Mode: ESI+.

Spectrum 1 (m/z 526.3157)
145.1012[50%][C11H13+] 147.1168[10%][C11H15+] 149.1326[20%][C11H17+] 199.1482[13%][C15H19+] 201.1638[11%][C15H21+] 309.2576[100%][C23H33+] 319.2422[10%][C24H31+] 337.2524[23%][C24H33O+ (loss of C7H11NO5)] 355.2631[48%][C24H35O2+ (loss of C7H9NO4)] 373.2737[15%][C24H37O3+ (loss of C7H7NO3)]
Result: The ion is best explained as C31H44NO6+. It comes off at 4.9 min.

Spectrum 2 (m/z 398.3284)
67.0550[10%][C5H7+] 69.0706[6%][C5H9+] 81.0705[12%][C6H9+] 83.0862[10%][C6H11+] 95.0860[18%][C7H11+] 97.1017[5%][C7H13+] 109.1016[13%][C8H13+] 123.1171[5%][C9H15+] 142.1592[4%] 238.2529[100%][C16H32N+ (loss of C7H12O4)]
Result: Ion formula C23H44NO4+; adduct and structure open. (p = 0.95). It comes off at 4.9 min.

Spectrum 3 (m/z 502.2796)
81.0709[6%][C6H9+] 107.0865[9%][C8H11+] 147.1180[7%][C11H15+] 268.0970[7%][C16H14NO3+] 282.1136[10%][C17H16NO3+] 300.1219[12%][C14H20O7+•] 361.2750[11%][C23H37O3+ (loss of C5H3NO4)] 406.2381[86%][C26H32NO3+ (loss of C2H8O4)] 424.2478[100%][C26H34NO4+ (loss of C2H6O3)] 484.2690[85%][C28H38NO6+ (loss of H2O)]
Result: Ion C28H40NO7+, likely [M+H]+ of C28H39NO7; structure open. (p = 0.82). It comes off at 5.0 min.

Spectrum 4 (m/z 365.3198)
69.0706[10%][C5H9+] 81.0706[14%][C6H9+] 95.0861[14%][C7H11+] 107.0859[11%][C8H11+] 109.1017[11%][C8H13+] 121.1015[9%][C9H13+] 135.1168[11%][C10H15+] 213.1639[7%][C16H21+ (loss of C11H20)] 255.2116[15%][C19H27+ (loss of C8H14)] 365.3199[100%][precursor]
Result: Ion formula C27H41+; adduct and structure open. (p = 0.99). It comes off at 5.0 min.

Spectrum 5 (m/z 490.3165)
67.0550[7%][C5H7+] 81.0705[9%][C6H9+] 95.0860[8%][C7H11+] 121.1014[5%][C9H13+] 135.1170[5%][C10H15+] 166.0499[6%][C8H8NO3+] 242.1176[13%][C15H16NO2+] 260.1282[10%][C15H18NO3+] 354.2429[24%][C23H32NO2+ (loss of C5H12O4)] 372.2534[100%][C23H34NO3+ (loss of C5H10O3)]
Result: Ion formula C28H44NO6+; adduct and structure open. (p = 0.93). It comes off at 5.0 min.

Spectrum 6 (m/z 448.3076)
83.0864[6%][C6H11+] 89.8847[5%] 94.0656[6%][C6H8N+] 134.0602[16%][C8H8NO+] 160.0396[10%][C9H6NO2+] 178.0502[29%][C9H8NO3+] 196.0604[100%][C9H10NO4+] 348.2529[9%][C21H34NO3+ (loss of C5H8O2)] 358.8029[8%] 448.3061[77%][precursor]
Result: Ion formula C26H42NO5+; adduct and structure open. (p = 0.98). It comes off at 5.0 min.

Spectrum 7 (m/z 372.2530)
67.0550[22%][C5H7+] 81.0705[23%][C6H9+] 93.0704[12%][C7H9+] 95.0861[17%][C7H11+] 121.1014[11%][C9H13+] 166.0500[17%][C8H8NO3+] 242.1176[26%][C15H16NO2+ (loss of C8H18O)] 260.1282[15%][C15H18NO3+ (loss of C8H16)] 354.2429[43%][C23H32NO2+ (loss of H2O)] 372.2534[100%][precursor]
Result: Ion formula C23H34NO3+; adduct and structure open. (p = 0.99) Possibly an in-source product of scan 5. It comes off at 5.0 min.

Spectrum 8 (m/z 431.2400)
81.0341[6%][C5H5O+] 93.0705[4%][C7H9+] 95.0862[4%][C7H11+] 107.0862[3%][C8H11+] 195.1381[17%][C12H19O2+] 196.1410[8%] 329.2086[19%][C19H30NaO3+ (loss of C4H6O3)] 353.2083[4%][C21H30NaO3+ (loss of C2H6O3)] 371.2207[12%][C21H32NaO4+ (loss of C2H4O2)] 431.2401[100%][precursor]
Result: Ion C23H36NaO6+, likely [M+Na]+ of C23H36O6; structure open. (p = 0.91). It comes off at 5.0 min.

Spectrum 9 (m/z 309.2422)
55.0550[21%][C4H7+] 67.0550[93%][C5H7+] 69.0706[21%][C5H9+] 79.0549[43%][C6H7+] 81.0705[100%][C6H9+] 93.0704[61%][C7H9+] 95.0860[100%][C7H11+] 107.0859[36%][C8H11+] 109.1015[36%][C8H13+] 121.1014[27%][C9H13+ (loss of C10H20O3)]
Result: Ion formula C19H33O3+; adduct and structure open. (p = 1.00). It comes off at 5.1 min.

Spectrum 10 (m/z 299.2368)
67.0551[12%][C5H7+] 81.0341[19%][C5H5O+] 81.0705[15%][C6H9+] 95.0862[15%][C7H11+] 121.1018[15%][C9H13+ (loss of C12H18O)] 133.1013[12%][C10H13+ (loss of C11H18O)] 135.1171[15%][C10H15+ (loss of C11H16O)] 217.1947[15%][C16H25+ (loss of C5H6O)] 281.2263[24%][C21H29+ (loss of H2O)] 299.2367[100%][precursor]
Result: Ion formula C21H31O+; adduct and structure open. (p = 0.99). It comes off at 5.1 min.

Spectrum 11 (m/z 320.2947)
55.0551[18%][C4H7+] 58.0660[100%][C3H8N+] 67.0550[43%][C5H7+] 69.0707[24%][C5H9+] 81.0342[18%][C5H5O+] 81.0706[47%][C6H9+] 93.0704[21%][C7H9+] 95.0861[36%][C7H11+] 109.1016[20%][C8H13+] 320.2953[35%][precursor]
Result: Ion formula C21H38NO+; adduct and structure open. (p = 0.98). It comes off at 5.1 min.

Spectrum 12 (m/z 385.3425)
81.0706[3%] 84.0814[100%][C5H10N+] 109.1016[3%] 121.1017[3%] 129.1028[4%][C6H13N2O+] 130.0866[14%][C6H12NO2+] 147.1142[6%] 207.0023[3%] 322.3107[9%][C21H40NO+ (loss of CH5NO2)] 385.3445[23%][precursor]
Result: Ion C22H45N2O3+, likely [M+H]+ of C22H44N2O3; structure open. Likely class: Carboxylic acids and derivatives. (p = 0.97). It comes off at 5.1 min.
Candidates for C22H44N2O3 [M+H]+, with the chance of each: 2-amino-6-(hexadecanoylamino)hexanoic acid, CCCCCCCCCCCCCCCC(=O)NCCCCC(N)C(=O)O: 0.18 | Lys-C16:0, CCCCCCCCCCCCCCCC(=O)NC(CCCCN)C(=O)O: 0.12 | something else: 0.70

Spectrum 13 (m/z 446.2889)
81.0705[4%] 134.0600[12%][C8H8NO+] 153.0422[3%] 160.0394[7%][C9H6NO2+] 168.0325[11%] 178.0500[40%][C9H8NO3+] 196.0605[100%][C9H10NO4+] 328.2265[5%][C21H30NO2+ (loss of C5H10O3)] 346.2384[6%][C21H32NO3+ (loss of C5H8O2)] 446.2902[79%][precursor]
Result: Best ion formula, uncertain: C26H40NO5+. (p = 0.60). It comes off at 5.1 min.

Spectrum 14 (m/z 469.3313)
119.0858[76%][C9H11+] 121.1014[52%][C9H13+] 133.1011[47%][C10H13+] 135.1172[50%][C10H15+] 147.1169[50%][C11H15+] 187.1481[100%][C14H19+] 201.1638[82%][C15H21+] 405.3148[42%][C29H41O+ (loss of CH2O2 + H2O)] 423.3251[71%][C29H43O2+ (loss of CH2O2)] 469.3358[47%][precursor]
Result: Ion formula C30H45O4+; adduct and structure open. Likely class: Prenol lipids. (p = 1.00). It comes off at 5.2 min.

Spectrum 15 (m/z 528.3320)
107.0859[15%][C8H11+] 135.1170[19%][C10H15+] 147.1169[14%][C11H15+] 161.1326[15%][C12H17+] 211.1481[13%][C16H19+] 215.1794[20%][C16H23+] 236.0916[21%][C12H14NO4+] 321.2574[27%][C24H33+] 339.2682[46%][C24H35O+ (loss of C7H11NO5)] 492.3110[100%][C31H42NO4+ (loss of 2 H2O)]
Result: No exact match. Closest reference: Ldopa-hdca, CC(CCC(=O)NC(Cc1ccc(O)c(O)c1)C(=O)O)C1CCC2C3CC(O)C4CC(O)CCC4(C)C3CCC12C ([M+H]+ 572.3582), shifted by -44.0262 (-C2H4O). Ion C31H46NO6+, neutral C31H45NO6. The link is tentative. It comes off at 5.2 min.

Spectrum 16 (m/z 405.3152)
109.1016[20%][C8H13+] 119.0859[26%][C9H11+] 135.0804[24%][C9H11O+] 145.1012[22%][C11H13+] 173.1323[31%][C13H17+] 185.1327[20%][C14H17+] 187.1484[74%][C14H19+] 199.1485[24%][C15H19+] 201.1635[42%][C15H21+] 405.3141[100%][precursor]
Result: Ion formula C29H41O+; adduct and structure open. (p = 0.93) May be an in-source fragment of scan 14. It comes off at 5.2 min.

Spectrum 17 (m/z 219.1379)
81.0705[40%][C6H9+ (loss of C8H10O2)] 93.0704[32%][C7H9+ (loss of C7H10O2)] 95.0860[31%][C7H11+ (loss of C7H8O2)] 107.0496[87%][C7H7O+ (loss of C7H12O)] 109.0650[30%][C7H9O+ (loss of C7H10O)] 121.0650[87%][C8H9O+ (loss of C6H10O)] 121.1013[54%][C9H13+ (loss of C5H6O2)] 131.0857[31%][C10H11+ (loss of C4H8O2)] 135.1169[42%][C10H15+ (loss of C4H4O2)] 219.1384[100%][precursor]
Result: Ion formula C14H19O2+; adduct and structure open. (p = 1.00). It comes off at 5.2 min.

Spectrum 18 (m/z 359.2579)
81.0704[28%][C6H9+] 85.0290[82%][C4H5O2+] 147.1170[28%][C11H15+] 159.1168[45%][C12H15+] 185.1328[35%][C14H17+ (loss of C9H18O3)] 197.1326[34%][C15H17+ (loss of C8H18O3)] 243.2107[100%][C18H27+ (loss of C5H8O3)] 281.2265[96%][C21H29+ (loss of C2H6O3)] 299.2369[33%][C21H31O+ (loss of C2H4O2)] 359.2552[52%][precursor]
Result: Best formula C23H34O3 as [M+H]+; not identified further. It comes off at 5.2 min.

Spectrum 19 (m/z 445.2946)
99.0446[8%][C5H7O2+] 107.0859[7%][C8H11+] 109.1016[8%][C8H13+] 121.1014[12%][C9H13+] 147.1168[10%][C11H15+] 157.1012[22%][C12H13+] 159.1168[11%][C12H15+] 253.1951[59%][C19H25+ (loss of C8H16O5)] 271.2056[100%][C19H27O+ (loss of C8H14O4)] 445.2946[14%][precursor]
Result: Ion formula C27H41O5+; adduct and structure open. (p = 1.00). It comes off at 5.2 min.

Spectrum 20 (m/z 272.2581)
55.0551[5%] 57.0707[5%][C4H9+] 71.0862[3%][C5H11+] 72.0815[26%][C4H10N+] 81.0704[2%][C6H9+ (loss of C10H25NO2)] 85.1017[2%][C6H13+ (loss of C10H21NO2)] 90.0919[100%][C4H12NO+ (loss of C12H22O)] 95.0858[3%][C7H11+ (loss of C9H23NO2)] 255.2318[4%][C16H31O2+ (loss of NH3)] 272.2589[13%][precursor]
Result: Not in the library, but it fragments like Lauric isopropanolamide (CCCCCCCCCCCC(=O)NCC(C)O) offset by +14.0157 = +CH2. Ion C16H34NO2+, neutral C16H33NO2. Suggests one more CH2 (methylated form or homolog). The formula is firmer than the structure. It comes off at 5.2 min.

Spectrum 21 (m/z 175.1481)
81.0705[13%][C6H9+ (loss of C7H10)] 91.0547[9%][C7H7+ (loss of C6H12)] 93.0704[18%][C7H9+ (loss of C6H10)] 95.0860[11%][C7H11+ (loss of C6H8)] 105.0703[12%][C8H9+ (loss of C5H10)] 107.0860[7%][C8H11+ (loss of C5H8)] 119.0858[17%][C9H11+ (loss of C4H8)] 133.1013[18%][C10H13+ (loss of C3H6)] 147.1169[11%][C11H15+ (loss of C2H4)] 175.1482[100%][precursor]
Result: Ion formula C13H19+; adduct and structure open. (p = 1.00). It comes off at 5.2 min.

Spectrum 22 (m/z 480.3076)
62.0608[22%][C2H8NO+] 67.0549[8%][C5H7+] 69.0707[8%][C5H9+] 81.0704[8%][C6H9+] 95.0859[10%][C7H11+] 104.1074[9%] 201.1601[10%] 308.2961[12%][C20H38NO+ (loss of C3H9O6P)] 339.2896[100%][C21H39O3+ (loss of C2H8NO4P)] 480.3021[11%]
Result: LPE 18:1, C23H46NO7P, [M+H]+; lysophosphatidylethanolamine by its class-specific fragments. It comes off at 5.3 min.

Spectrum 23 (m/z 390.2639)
57.0707[16%][C4H9+] 69.0706[27%][C5H9+] 81.0706[14%][C6H9+] 83.0862[24%][C6H11+] 95.0861[18%][C7H11+] 97.1015[19%][C7H13+] 136.0395[75%][C7H6NO2+] 152.0343[24%][C7H6NO3+] 154.0498[45%][C7H8NO3+] 390.2640[100%][precursor]
Result: Ion C23H36NO4+, likely [M+H]+ of C23H35NO4; structure open. (p = 0.91). It comes off at 5.3 min.

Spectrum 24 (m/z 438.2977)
69.0706[3%] 83.0860[3%][C6H11+] 84.0814[9%][C5H10N+] 95.0860[3%][C7H11+] 155.0102[7%][C3H8O5P+] 266.2843[100%][C18H36N+ (loss of C3H9O6P)] 284.2950[47%][C18H38NO+ (loss of C3H7O5P)] 364.2610[6%][C18H39NO4P+ (loss of C3H6O2)] 420.2876[23%][C21H43NO5P+ (loss of H2O)] 438.2978[21%][precursor]
Result: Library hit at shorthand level: LPE O-16:1 | C21H44NO6P | [M+H]+. The chain is known only by its carbons and double bonds. It comes off at 5.3 min.

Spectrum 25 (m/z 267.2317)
55.0550[24%][C4H7+] 67.0550[38%][C5H7+] 69.0706[34%][C5H9+ (loss of C12H22O2)] 81.0705[48%][C6H9+ (loss of C11H22O2)] 83.0861[29%][C6H11+ (loss of C11H20O2)] 87.0446[27%][C4H7O2+ (loss of C13H24)] 95.0860[67%][C7H11+ (loss of C10H20O2)] 109.1016[39%][C8H13+ (loss of C9H18O2)] 135.1170[24%][C10H15+ (loss of C7H16O2)] 267.2319[100%][precursor]
Result: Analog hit: FA 18:1 | [M+H-H2O]+ | delta +1.9793 | +O -CH2. Ion formula C17H31O2+. Treat the relationship as a lead only. It comes off at 5.4 min.

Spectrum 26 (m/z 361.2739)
67.0550[34%][C5H7+] 81.0705[57%][C6H9+] 95.0861[59%][C7H11+] 121.1014[38%][C9H13+] 131.0854[34%][C10H11+] 145.1012[37%][C11H13+] 147.1168[32%][C11H15+] 245.2266[49%] 283.2418[100%][C21H31+ (loss of C2H6O3)] 301.2519[35%][C21H33O+ (loss of C2H4O2)]
Result: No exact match. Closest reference: Pregnenolone acetate, CC(=O)OC1CCC2(C)C(=CCC3C2CCC2(C)C(C(C)=O)CCC32)C1 ([M+H]+ 359.2581), shifted by +2.0157 (+H2). Ion C23H37O3+, neutral C23H36O3. The scaffold is a hypothesis. It comes off at 5.4 min.

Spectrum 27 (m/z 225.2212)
57.0707[27%][C4H9+ (loss of C11H20O)] 69.0707[12%][C5H9+ (loss of C10H20O)] 81.0705[17%][C6H9+ (loss of C9H20O)] 85.1018[100%][C6H13+ (loss of C9H16O)] 95.0860[35%][C7H11+ (loss of C8H18O)] 97.1017[11%][C7H13+ (loss of C8H16O)] 109.1016[21%][C8H13+ (loss of C7H16O)] 113.0965[92%][C7H13O+ (loss of C8H16)] 123.1171[13%][C9H15+ (loss of C6H14O)] 225.2215[21%][precursor]
Result: Ion formula C15H29O+; adduct and structure open. (p = 0.99). It comes off at 5.4 min.

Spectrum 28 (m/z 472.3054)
95.0858[2%] 134.0601[14%][C8H8NO+] 153.0424[3%] 160.0394[8%][C9H6NO2+] 178.0499[43%][C9H8NO3+] 196.0605[100%][C9H10NO4+] 354.2434[2%] 372.2545[6%][C23H34NO3+ (loss of C5H8O2)] 454.2939[2%] 472.3058[63%][precursor]
Result: Formula C28H41NO5 ([M+H]+), rings plus double bonds: 9. No structure assigned. It comes off at 5.4 min.

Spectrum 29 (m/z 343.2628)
67.0549[14%][C5H7+] 95.0861[17%][C7H11+] 131.0857[21%][C10H11+] 143.0859[16%][C11H11+] 145.1010[22%][C11H13+ (loss of C12H22O2)] 171.1171[33%][C13H15+ (loss of C10H20O2)] 185.1326[46%][C14H17+ (loss of C9H18O2)] 199.1482[32%][C15H19+ (loss of C8H16O2)] 283.2418[100%][C21H31+ (loss of C2H4O2)] 343.2635[22%][precursor]
Result: Ion formula C23H35O2+; adduct and structure open. (p = 1.00). It comes off at 5.4 min.
Candidates for C23H38O4 [M+H-2H2O]+, with the chance of each: Meteneprost, C=C1CC(O)C(C=CC(O)C(C)(C)CCCC)C1CC=CCCCC(=O)O: 0.11 | something else: 0.89

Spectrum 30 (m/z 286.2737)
57.0706[6%][C4H9+] 67.0551[2%][C5H7+] 69.0706[12%][C5H9+] 71.0861[3%][C5H11+] 83.0864[3%][C6H11+] 86.0970[17%][C5H12N+] 95.0861[4%][C7H11+ (loss of C10H25NO2)] 104.1074[100%][C5H14NO+ (loss of C12H22O)] 268.3008[13%] 286.2756[17%][precursor]
Result: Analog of Lauric isopropanolamide (CCCCCCCCCCCC(=O)NCC(C)O); mass difference +28.0313, +C2H4. That gives C17H35NO2 ([M+H]+). The formula is firmer than the structure. It comes off at 5.4 min.

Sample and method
Species: Homo sapiens
Acquired on: Q Exactive
This injection: clinical group: rheumatoid arthritis; material: feces; extract: methanol-water (1:1); time: visit T3; treatment: anti-inflammatory diet; method: C18 reverse phase, ESI positive, Q Exactive
Project: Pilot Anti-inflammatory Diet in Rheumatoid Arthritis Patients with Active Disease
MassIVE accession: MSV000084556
